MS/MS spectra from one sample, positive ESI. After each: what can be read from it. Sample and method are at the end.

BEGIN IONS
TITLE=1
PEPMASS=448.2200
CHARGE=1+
119.0853 100 C9H11+
121.0282 75 C7H5O2+
85.0284 36 C4H5O2+
145.0493 33 C6H9O4+
97.0283 24 C5H5O2+
127.0387 20 C6H7O3+
115.0389 15 C5H7O3+
133.0492 14 C5H9O4+
91.0542 9 C7H7+
163.0602 6 C6H11O5+
END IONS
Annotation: Ion C20H34NO10+, likely [M+NH4]+ of C20H30O10; structure open. Confidence 0.99. RT 2.5 min.
Possible structures for C20H30O10 [M+NH4]+ (probability): CC(COC1OC(COC2OCC(O)C(O)C2O)C(O)C(O)C1O)c1ccccc1 (in silico) 0.09; OC1COC(OCC2OC(OCCCc3ccccc3)C(O)C(O)C2O)C(O)C1O (in silico) 0.03; none of these 0.88

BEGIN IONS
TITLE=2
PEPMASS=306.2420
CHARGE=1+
306.2418 100 C19H32NO2+ (precursor)
91.0541 47 C7H7+
214.1799 28 C12H24NO2+ (loss of C7H8)
125.9695 1
137.8270 1
113.0594 1
166.0877 1
88.1180 1
END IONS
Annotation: Ion C19H32NO2+, likely [M]+ of C19H32NO2; structure open. Likely class: Benzene and substituted derivatives. Confidence 0.95. RT 3.3 min.
Possible structures for C19H32NO2 [M]+ (probability): C[N+](C)(CCCCCCCCCC(=O)O)Cc1ccccc1 (in silico) 0.21; none of these 0.79

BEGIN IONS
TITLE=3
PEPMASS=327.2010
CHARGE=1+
89.0596 100 C4H9O2+
133.0857 57 C6H13O3+
177.1119 11 C8H17O4+
327.2016 6 C14H31O8+ (precursor)
147.0437 3
87.0440 2
107.0699 2
END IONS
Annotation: Composition C14H31O8+; not identified further. Likely class: Organooxygen compounds. Confidence 1.00. RT 1.8 min.

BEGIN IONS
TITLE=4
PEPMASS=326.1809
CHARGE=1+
85.0284 100 C4H5O2+
145.0493 61 C6H9O4+
127.0386 40 C6H7O3+
97.0283 27 C5H5O2+
101.0959 15 C6H13O+
83.0856 15 C6H11+
109.0283 7 C6H5O2+
91.0387 7 C3H7O3+
227.2155 4
195.1196 4
END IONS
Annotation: Ion C13H28NO8+, likely [M+NH4]+ of C13H24O8; structure open. Confidence 0.98. RT 2.3 min.

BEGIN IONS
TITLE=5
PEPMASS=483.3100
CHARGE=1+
483.3091 100 C30H43O5+ (precursor)
95.0489 90 C6H7O+
159.1165 51 C12H15+
189.1270 43 C13H17O+
147.1163 41 C11H15+
107.0853 40 C8H11+
123.0799 39 C8H11O+
109.1010 38 C8H13+
97.0648 35 C6H9O+
465.2971 34 C30H41O4+ (loss of H2O)
END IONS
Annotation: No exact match. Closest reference: Cucurbitacin I, CC(C)(O)C=CC(=O)C(C)(O)C1C(O)CC2(C)C3CC=C4C(C=C(O)C(=O)C4(C)C)C3(C)C(=O)CC12C ([M+H-H2O]+ 497.2898), shifted by -13.9793 (+H2 -O). That gives C30H43O5+. The formula is firmer than the structure. RT 3.4 min.

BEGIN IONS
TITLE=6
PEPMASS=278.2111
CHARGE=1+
278.2107 100 C17H28NO2+ (precursor)
91.0540 50 C7H7+
186.1484 28 C10H20NO2+ (loss of C7H8)
263.1263 2
END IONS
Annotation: Ion C17H28NO2+, likely [M+H]+ of C17H27NO2; structure open. Likely class: Benzene and substituted derivatives. Confidence 0.93. RT 2.6 min.

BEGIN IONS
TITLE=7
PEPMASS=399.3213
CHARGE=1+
363.3004 100 C22H39N2O2+ (loss of 2 H2O)
265.2265 70 C16H29N2O+
381.3109 61 C22H41N2O3+ (loss of H2O)
243.2061 38 C13H27N2O2+
345.2912 38 C22H37N2O+ (loss of 3 H2O)
283.2368 37 C16H31N2O2+
266.2113 35 C16H28NO2+
226.1787 30 C13H24NO2+
346.2734 28 C22H36NO2+ (loss of 2 H2O + NH3)
399.3204 22 C22H43N2O4+ (precursor)
END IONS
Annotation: Ion C22H43N2O4+, likely [M+H]+ of C22H42N2O4; structure open. Confidence 0.97. RT 2.8 min.

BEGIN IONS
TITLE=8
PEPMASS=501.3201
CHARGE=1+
97.0646 100 C6H9O+
95.0489 84 C6H7O+
161.0964 52 C11H13O+
111.0802 52 C7H11O+
137.0957 49 C9H13O+
465.3017 40
483.3106 40 C30H43O5+ (loss of H2O)
119.0851 39 C9H11+
159.1167 38 C12H15+
171.1164 37 C13H15+
END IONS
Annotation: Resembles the [M+H-H2O]+ spectrum of 3-Epi-Isocucurbitacin D (CC(C)(O)C=CC(=O)C(C)(O)C1C(O)CC2(C)C3CC=C4C(CC(=O)C(O)C4(C)C)C3(C)C(=O)CC12C, m/z 499.3054); the precursor differs by +H2. Ion formula C30H45O6+. The link is tentative. RT 3.4 min.

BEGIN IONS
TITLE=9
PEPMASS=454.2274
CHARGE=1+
292.1746 100 C13H26NO6+
274.1650 18 C13H24NO5+
120.0653 13 C4H10NO3+
97.1011 4 C7H13+
85.0285 4
124.1123 4
102.0550 3
125.0958 2
END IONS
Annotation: Composition C19H36NO11+; not identified further. Likely class: Fatty Acyls. Confidence 0.93. RT 2.2 min.

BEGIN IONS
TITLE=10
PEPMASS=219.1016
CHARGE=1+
189.0906 100 C12H13O2+ (loss of CH2O)
219.1015 90 C13H15O3+ (precursor)
201.0907 46 C13H13O2+ (loss of H2O)
174.0671 40 C11H10O2+•
159.0803 26 C11H11O+ (loss of C2H4O2)
131.0849 23 C10H11+ (loss of C3H4O3)
157.0653 14 C11H9O+ (loss of C2H6O2)
169.0647 12 C12H9O+ (loss of CH6O2)
129.0697 12 C10H9+ (loss of C3H6O3)
141.0699 11 C11H9+ (loss of C2H6O3)
END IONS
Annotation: Composition C13H15O3+; not identified further. Confidence 1.00. RT 2.6 min.

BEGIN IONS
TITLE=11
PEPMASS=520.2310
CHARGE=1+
373.1789 100 C17H29N2O5S+
162.0217 26 C5H8NO3S+
270.1487 26
179.0479 18
288.1620 17 C14H26NO3S+
76.0218 14 C2H6NS+
144.0113 10 C5H6NO2S+
252.1422 10 C14H22NOS+
116.0164 10 C4H6NOS+
195.1383 9 C12H19O2+
END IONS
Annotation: Ion C22H38N3O9S+, likely [M+H]+ of C22H37N3O9S; structure open. Likely class: Carboxylic acids and derivatives. Confidence 0.92. RT 2.8 min.

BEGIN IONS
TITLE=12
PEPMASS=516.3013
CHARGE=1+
173.0806 100 C8H13O4+
155.0699 53 C8H11O3+
89.0598 34 C4H9O2+
133.0857 21 C6H13O3+
261.1325 20 C12H21O6+
217.1069 20 C10H17O5+
481.2634 16 C22H41O11+ (loss of H2O + NH3)
111.0438 13 C6H7O2+
177.1112 12 C8H17O4+
305.1578 11
END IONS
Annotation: Ion C22H46NO12+, likely [M+NH4]+ of C22H42O12; structure open. Confidence 0.96. RT 2.7 min.
Possible structures for C22H42O12 [M+NH4]+ (probability): O=C(O)CCCCC(=O)OCCOCCOCCOCCOCCOCCOCCOCCO 0.30; none of these 0.70

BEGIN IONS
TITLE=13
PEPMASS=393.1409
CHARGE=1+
393.1414 100 C17H21N4O7+ (precursor)
259.0819 84
231.0992 12 C12H13N3O2+•
188.0815 5 C10H10N3O+
375.1316 4
131.9107 3
99.0437 3
END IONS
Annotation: Ion C17H21N4O7+, likely [M+H]+ of C17H20N4O7; structure open. Likely class: Pteridines and derivatives. Confidence 0.93. RT 2.3 min.
Possible structures for C17H20N4O7 [M+H]+ (probability): Cc1cc2nc3c(=O)[nH]c(=O)nc-3n(CC(O)C(O)C(O)CO)c2cc1CO 0.19; Riboflavol, Cc1cc2nc3c(=O)n(O)c(=O)nc-3n(CC(O)C(O)C(O)CO)c2cc1C 0.16; Cc1cc2c(nc3c(=O)[nH]c(=O)nc-3n2CC(O)C(O)C(O)CO)c(O)c1C (in silico) 0.09; Cc1cc2c(cc1C)[n+]([O-])c1c(=O)[nH]c(=O)nc-1n2CC(O)C(O)C(O)CO 0.05; Cc1cc2nc3c(=O)[nH]c(=O)nc-3n(CC(O)C(O)C(O)CO)c2c(O)c1C (in silico) 0.04; none of these 0.47

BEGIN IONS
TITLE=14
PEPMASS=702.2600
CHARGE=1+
107.0489 100 C7H7O+
121.0281 29 C7H5O2+
283.0804 25 C13H15O7+
139.0385 9 C7H7O3+
265.0692 8 C13H13O6+
127.0393 2
261.1178 2
114.9133 2
END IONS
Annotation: Ion C31H44NO17+, likely [M+NH4]+ of C31H40O17; structure open. Confidence 0.92. RT 2.4 min.

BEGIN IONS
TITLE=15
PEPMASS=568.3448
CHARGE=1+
135.1167 100 C10H15+
203.1792 82 C15H23+
389.2675 71 C24H37O4+
119.0854 68 C9H11+
221.1894 52 C15H25O+
97.0286 40 C5H5O2+
85.0284 37 C4H5O2+
83.0492 35 C5H7O+
133.1011 35 C10H13+
81.0699 34 C6H9+
END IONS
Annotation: Ion C30H50NO9+, likely [M+NH4]+ of C30H46O9; structure open. Confidence 0.93. RT 2.7 min.

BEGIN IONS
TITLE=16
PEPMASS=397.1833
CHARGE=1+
397.1822 100 C18H30NaO8+ (precursor)
235.1299 74 C12H20NaO3+
185.0416 18 C6H10NaO5+
214.1707 4
379.2963 3
END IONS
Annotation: Composition C18H30NaO8+; not identified further. Confidence 0.92. RT 2.8 min.
Possible structures for C18H30O8 [M+Na]+ (probability): CCCCCC1C(=O)CCC1CC(=O)OC1OC(CO)C(O)C(O)C1O (in silico) 0.06; CCC(C)C=C(C)C(=O)C(C)(C)C(=O)OC1C(CO)OC(O)C(O)C1O 0.05; none of these 0.89

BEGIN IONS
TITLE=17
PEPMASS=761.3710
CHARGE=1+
701.3499 100 C36H54NaO12+ (loss of C2H4O2)
761.3718 61 C38H58NaO14+ (precursor)
683.3410 29
351.1401 17 C16H24NaO7+
423.3361 6
710.3740 5
282.1515 5
316.1441 5
471.1052 5
88.9672 4
END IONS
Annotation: Ion C38H58NaO14+, likely [M+Na]+ of C38H58O14; structure open. Likely class: Steroids and steroid derivatives. Confidence 0.97. RT 3.4 min.
Possible structures for C38H58O14 [M+Na]+ (probability): CC(=O)OC(C)(C)C=CC(=O)C(C)(O)C1C(O)CC2(C)C3C(O)C=C4C(CC(OC5OC(CO)C(O)C(O)C5O)C(O)C4(C)C)C3(C)C(=O)CC12C (in silico) 0.10; none of these 0.90

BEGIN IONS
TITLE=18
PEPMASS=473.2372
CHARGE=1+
91.0541 100 C7H7+
237.1231 77 C12H17N2O3+
108.0806 70 C7H10N+
220.0966 47 C12H14NO3+
84.0444 12 C4H6NO+
191.1172 11 C11H15N2O+
130.0497 8 C5H8NO3+
381.6913 2
END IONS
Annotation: Composition C24H33N4O6+; not identified further. Likely class: Carboxylic acids and derivatives. Confidence 0.99. RT 1.2 min.

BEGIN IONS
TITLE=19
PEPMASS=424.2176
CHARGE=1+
95.0854 100 C7H11+
85.0283 34 C4H5O2+
97.0285 24 C5H5O2+
145.0495 24 C6H9O4+
127.0390 23 C6H7O3+
115.0388 15 C5H7O3+
133.0493 12 C5H9O4+
163.0598 3
127.1114 3
292.7382 3
END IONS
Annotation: Ion C18H34NO10+, likely [M+NH4]+ of C18H30O10; structure open. Confidence 0.96. RT 2.2 min.

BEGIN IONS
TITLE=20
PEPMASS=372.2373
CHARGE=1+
372.2362 100 C19H34NO6+ (precursor)
354.2260 32 C19H32NO5+ (loss of H2O)
336.2159 17 C19H30NO4+ (loss of 2 H2O)
95.0855 6 C7H11+
171.0884 6
81.0701 6 C6H9+
107.0852 5 C8H11+
189.0991 5
79.0541 4 C6H7+
245.9361 4
END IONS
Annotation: Ion C19H34NO6+, likely [M+H]+ of C19H33NO6; structure open. Confidence 0.83. RT 3.6 min.

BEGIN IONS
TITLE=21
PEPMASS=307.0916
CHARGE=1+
158.0599 100 C10H8NO+
157.0759 93 C10H9N2+
175.0863 69 C10H11N2O+
130.0650 63 C9H8N+
261.0861 39 C13H13N2O4+ (loss of CH2O2)
243.0753 23 C13H11N2O3+ (loss of CH2O2 + H2O)
289.0813 12 C14H13N2O5+ (loss of H2O)
201.0659 11 C11H9N2O2+
132.0443 9 C8H6NO+
146.0601 8 C9H8NO+
END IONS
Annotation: Ion C14H15N2O6+, likely [M+H]+ of C14H14N2O6; structure open. Confidence 0.98. RT 1.8 min.

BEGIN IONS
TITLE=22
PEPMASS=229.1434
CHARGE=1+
109.1010 100 C8H13+
229.1430 43 C12H21O4+ (precursor)
173.1169 33 C9H17O3+ (loss of C3H4O)
155.1062 13 C9H15O2+ (loss of C3H6O2)
119.0851 8 C9H11+
81.0699 6 C6H9+
137.0961 6 C9H13O+ (loss of C3H8O3)
91.0539 5 C7H7+
95.0854 5 C7H11+
83.0855 4 C6H11+
END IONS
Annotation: Ion C12H21O4+, likely [M+H]+ of C12H20O4; structure open. Confidence 0.92. RT 2.7 min.

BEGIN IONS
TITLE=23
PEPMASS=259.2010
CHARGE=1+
214.1434 100 C11H20NO3+ (loss of C2H7N)
196.1328 53 C11H18NO2+ (loss of C2H9NO)
259.2009 46 C13H27N2O3+ (precursor)
242.1746 32 C13H24NO3+ (loss of NH3)
241.1908 3
124.1121 3
170.1175 2
END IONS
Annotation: Composition C13H27N2O3+; not identified further. Confidence 0.99. RT 1.9 min.

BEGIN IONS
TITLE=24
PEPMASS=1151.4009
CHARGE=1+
319.0994 100 C11H20NaO9+
587.1935 92
203.0520 41 C6H12NaO6+
107.0489 33 C7H7O+
481.1452 4 C24H26NaO9+
936.6746 4
388.6942 3
268.1541 3
99.1261 3
113.8981 3
END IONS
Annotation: Composition C48H72NaO30+; not identified further. Confidence 0.95. RT 1.4 min.

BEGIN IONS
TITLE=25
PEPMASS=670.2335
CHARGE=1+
268.0809 100 C12H14NO6+
124.0391 37 C6H6NO2+
374.1229 25 C19H20NO7+
107.0490 23 C7H7O+
106.0287 3
250.0709 3
109.0282 2
END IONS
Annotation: Tentative composition C30H40NO16+. Confidence 0.50. RT 2.3 min.

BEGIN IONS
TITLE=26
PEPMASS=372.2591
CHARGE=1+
133.0858 100 C6H13O3+
89.0596 96 C4H9O2+
327.2008 80 C14H31O8+ (loss of C2H7N)
177.1119 28 C8H17O4+
372.2578 8 C16H38NO8+ (precursor)
221.1381 5
239.1491 4
283.1742 3
338.7444 2
154.0081 2
END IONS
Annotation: Ion C16H38NO8+, likely [M+NH4]+ of C16H34O8; structure open. Likely class: Organooxygen compounds. Confidence 0.95. RT 1.8 min.
Possible structures for C16H34O8 [M+NH4]+ (probability): CCOCCOCCOCCOCCOCCOCCOCCO 0.20; none of these 0.80

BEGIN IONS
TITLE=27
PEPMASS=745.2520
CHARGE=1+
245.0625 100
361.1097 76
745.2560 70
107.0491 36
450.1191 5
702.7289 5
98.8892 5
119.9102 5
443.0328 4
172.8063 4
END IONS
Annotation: Unassigned. RT 2.4 min.

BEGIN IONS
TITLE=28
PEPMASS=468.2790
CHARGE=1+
85.0283 100 C4H5O2+
97.0282 66 C5H5O2+
145.0494 55 C6H9O4+
127.0386 39 C6H7O3+
115.0387 36 C5H7O3+
133.0494 30 C5H9O4+
241.0707 14 C11H13O6+
109.0282 10 C6H5O2+
163.0599 9 C6H11O5+
223.0604 8 C11H11O5+
END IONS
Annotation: Ion C21H42NO10+, likely [M+NH4]+ of C21H38O10; structure open. Confidence 0.98. RT 3.6 min.

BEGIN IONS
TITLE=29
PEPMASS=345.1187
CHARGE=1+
313.0919 100 C15H13N4O4+ (loss of CH4O)
285.0975 48 C14H13N4O3+ (loss of C2H4O2)
345.1163 41 C16H17N4O5+ (precursor)
288.0962 26 C14H14N3O4+ (loss of C2H3NO)
214.0973 21 C12H12N3O+
216.0767 19 C11H10N3O2+
260.1027 13 C13H14N3O3+ (loss of C3H3NO2)
171.0916 8 C11H11N2+
243.0865 5 C12H11N4O2+
288.0666 5
END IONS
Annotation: Ion C16H17N4O5+, likely [M+H]+ of C16H16N4O5; structure open. Likely class: Pteridines and derivatives. Confidence 0.96. RT 2.5 min.

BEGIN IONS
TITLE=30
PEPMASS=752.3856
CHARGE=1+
495.2726 100 C30H39O6+
513.2842 55 C30H41O7+
477.2650 30
111.0804 24 C7H11O+
161.0959 20 C11H13O+
95.0491 20 C6H7O+
175.1119 19 C12H15O+
203.1067 15 C13H15O2+
97.0647 15 C6H9O+
123.0803 14 C8H11O+
END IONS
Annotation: Ion C38H58NO14+, likely [M+NH4]+ of C38H54O14; structure open. Likely class: Steroids and steroid derivatives. Confidence 0.97. RT 3.1 min.
Possible structures for C38H54O14 [M+NH4]+ (probability): Colocynthoside A, CC(=O)OC(C)(C)C=CC(=O)C(C)(O)C1C(O)CC2(C)C3C(O)C=C4C(C=C(OC5OC(CO)C(O)C(O)C5O)C(=O)C4(C)C)C3(C)C(=O)CC12C 0.30; none of these 0.70

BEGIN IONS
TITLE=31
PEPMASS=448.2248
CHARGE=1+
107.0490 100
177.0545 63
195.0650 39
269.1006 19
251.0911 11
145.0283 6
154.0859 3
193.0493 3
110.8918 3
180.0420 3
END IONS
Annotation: Not annotated. RT 1.9 min.

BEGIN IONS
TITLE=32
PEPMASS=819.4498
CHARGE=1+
819.4485 100 C42H68NaO14+ (precursor)
337.1622 32
639.3870 19 C36H56NaO8+
203.0523 15 C6H12NaO6+
557.3059 10 C30H46NaO8+
140.0680 5
505.2753 3 C26H42NaO8+
209.1383 3 C9H21O5+
550.2308 3
631.6749 3
END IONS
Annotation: Ion C42H68NaO14+, likely [M+Na]+ of C42H68O14; structure open. Likely class: Steroids and steroid derivatives. Confidence 0.93. RT 3.2 min.
Possible structures for C42H68O14 [M+Na]+ (probability): Gratioside, CC(C)(OC1OC(CO)C(O)C(O)C1O)C1CCC(C)(C2CCC3(C)C4CC=C5C(CCC(OC6OC(CO)C(O)C(O)C6O)C5(C)C)C4(C)C(=O)CC23C)O1 0.12; CC(=CCCC(C)(O)C1CCC2(C)C3CC=C4C(CCC(OC5OC(CO)C(O)C(O)C5O)C4(C)C)C3(C)C(=O)CC12C)COC1OC(CO)C(O)C(O)C1O 0.06; none of these 0.82

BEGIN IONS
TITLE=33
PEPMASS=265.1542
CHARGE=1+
177.0544 100 C10H9O3+ feruloyl acylium
145.0281 21 C9H5O2+
265.1541 15 C14H21N2O3+ (precursor)
248.1276 8 C14H18NO3+ (loss of NH3)
120.0806 3
89.1071 2
END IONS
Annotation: C14H20N2O3, seen as [M+H]+; assigned to Feruloylputrescine, COc1cc(C=CC(=O)NCCCCN)ccc1O. Likely class: Cinnamic acids and derivatives. Confidence 0.99. RT 1.7 min.
Possible structures for C14H20N2O3 [M+H]+ (probability): Feruloylputrescine, COc1cc(C=CC(=O)NCCCCN)ccc1O 0.99; none of these 0.01

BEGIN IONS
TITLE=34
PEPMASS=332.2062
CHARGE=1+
332.2060 100 C16H30NO6+ (precursor)
314.1953 42 C16H28NO5+ (loss of H2O)
296.1851 21 C16H26NO4+ (loss of 2 H2O)
81.0699 6 C6H9+
95.0854 6 C7H11+
93.0697 3 C7H9+
80.0496 3 C5H6N+
87.0439 3 C4H7O2+
94.0649 3 C6H8N+
79.0544 3 C6H7+
END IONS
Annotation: Composition C16H30NO6+; not identified further. Confidence 0.99. RT 2.9 min.

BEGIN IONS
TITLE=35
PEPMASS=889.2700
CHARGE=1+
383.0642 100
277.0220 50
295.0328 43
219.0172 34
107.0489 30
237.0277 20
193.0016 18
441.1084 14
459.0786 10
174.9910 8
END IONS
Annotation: Unknown. RT 1.6 min.

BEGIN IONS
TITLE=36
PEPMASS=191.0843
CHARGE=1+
114.0547 100 C5H8NO2+ (loss of C2H7NS)
103.0211 61 C4H7OS+ (loss of C3H8N2O)
120.0475 61 C4H10NOS+ (loss of C3H5NO)
149.0740 52 C5H13N2OS+ (loss of C2H2O)
191.0842 47 C7H15N2O2S+ (precursor)
132.0474 18 C5H10NOS+ (loss of C2H5NO)
102.0369 18 C4H8NS+ (loss of C3H7NO2)
174.0577 15 C7H12NO2S+ (loss of NH3)
78.0372 15 C2H8NS+
114.0374 14 C5H8NS+ (loss of C2H7NO2)
END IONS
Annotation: Composition C7H15N2O2S+; not identified further. Likely class: Carboxylic acids and derivatives. Confidence 1.00. RT 2.0 min.

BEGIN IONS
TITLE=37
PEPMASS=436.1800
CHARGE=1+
85.0284 100 C4H5O2+
97.0282 75 C5H5O2+
145.0492 65 C6H9O4+
436.1862 51
127.0386 45 C6H7O3+
115.0388 43 C5H7O3+
133.0492 35
125.0592 29
241.0703 11
137.0594 11 C8H9O2+
END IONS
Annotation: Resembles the [M+NH4]+ spectrum of Palatinose (OCC1OC(OCC2OC(O)(CO)C(O)C2O)C(O)C(O)C1O, m/z 360.1500); the precursor differs by +C6H4. Likely C18H26O11, observed as [M+NH4]+. Treat the relationship as a lead only. RT 1.8 min.

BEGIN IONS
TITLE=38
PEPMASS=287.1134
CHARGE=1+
175.0863 100 C10H11N2O+
230.0921 67 C12H12N3O2+ (loss of C2H3NO)
269.1354 54
273.0974 21 C13H13N4O3+ (loss of CH2)
157.0758 15 C10H9N2+
186.1017 13 C11H12N3+
257.1025 10 C13H13N4O2+ (loss of CH2O)
255.0877 8 C13H11N4O2+ (loss of CH4O)
202.0974 4
184.0864 3
END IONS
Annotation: Ion C14H15N4O3+, likely [M+H]+ of C14H14N4O3; structure open. Likely class: Pteridines and derivatives. Confidence 0.94. RT 2.7 min.
Possible structures for C14H14N4O3 [M+H]+ (probability): 10-(methoxymethyl)-7,8-dimethylbenzo[g]pteridine-2,4-dione, COCn1c2nc(=O)[nH]c(=O)c-2nc2cc(C)c(C)cc21 0.32; 10-(2-hydroxyethyl)-7,8-dimethylbenzo[g]pteridine-2,4-dione, Cc1cc2nc3c(=O)[nH]c(=O)nc-3n(CCO)c2cc1C 0.08; COCn1c(=O)nc(O)c2nc3cc(C)c(C)cc3nc21 (in silico) 0.04; Cc1cc2c(cc1C)[n+]([O-])c1c(=O)n(C)c(=O)nc-1n2C 0.03; none of these 0.53

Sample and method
Organism or sample type: Cucumis melo
Mass spectrometer: Q Exactive
Run details: genotype: FZB42 bmyA mutant; time: 5 days; material: root, start section; treatment: Bacillus velezensis FZB42
Study: bacterized roots
Keywords: Bacterized melon roots
